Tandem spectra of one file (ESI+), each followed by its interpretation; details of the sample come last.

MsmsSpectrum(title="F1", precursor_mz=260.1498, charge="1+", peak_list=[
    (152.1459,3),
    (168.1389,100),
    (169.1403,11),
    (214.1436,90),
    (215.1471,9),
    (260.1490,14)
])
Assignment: Ion C12H22NO5+, likely [M+H]+ of C12H21NO5; structure open. Class: Carboxylic acids and derivatives. (p = 0.85). Retention time: 0.7 min.
Annotated peaks: 260.1490 precursor | 214.1436 C11H20NO3+ (CH2O2 lost) | 168.1389 C10H18NO+ (C2H4O4 lost)

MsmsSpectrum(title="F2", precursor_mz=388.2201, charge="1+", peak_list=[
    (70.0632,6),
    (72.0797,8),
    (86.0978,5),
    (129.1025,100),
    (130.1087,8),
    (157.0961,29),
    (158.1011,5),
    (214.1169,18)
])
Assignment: Ion C16H30N5O6+, likely [M+H]+ of C16H29N5O6; structure open. Class: Polypeptides. (p = 0.94). Retention time: 0.9 min.
Annotated peaks: 129.1025 C6H13N2O+

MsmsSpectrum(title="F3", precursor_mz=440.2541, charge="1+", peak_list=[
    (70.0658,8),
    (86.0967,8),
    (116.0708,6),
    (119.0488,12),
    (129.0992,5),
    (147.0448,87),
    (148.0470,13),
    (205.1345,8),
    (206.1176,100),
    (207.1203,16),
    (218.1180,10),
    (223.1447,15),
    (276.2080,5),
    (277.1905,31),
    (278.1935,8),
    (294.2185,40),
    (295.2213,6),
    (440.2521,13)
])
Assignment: Level 3: related to the [M+H]+ ion of Dicoumaroyl Spermidine, O=C(C=Cc1ccc(O)cc1)NCCCCNCCCNC(=O)C=Cc1ccc(O)cc1, with +H2 (+2.0157 Da). Formula C25H33N3O4, [M+H]+. The formula is firmer than the structure. Retention time: 3.2 min.
Annotated peaks: 440.2521 precursor | 294.2185 C16H28N3O2+ (C9H6O2 lost) | 277.1905 C16H25N2O2+ (C9H9NO2 lost) | 276.2080 C16H26N3O+ (C9H8O3 lost) | 223.1447 C12H19N2O2+ | 206.1176 C12H16NO2+ | 205.1345 C12H17N2O+ | 147.0448 C9H7O2+ | 119.0488 C8H7O+

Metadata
Organism or sample type: Acinonyx jubatus
Acquired on: maXis
This injection: extract: 50% methanol; method: C18 UHPLC, maXis Q-TOF, positive mode; treatment: beef-only diet; material: feces
Project: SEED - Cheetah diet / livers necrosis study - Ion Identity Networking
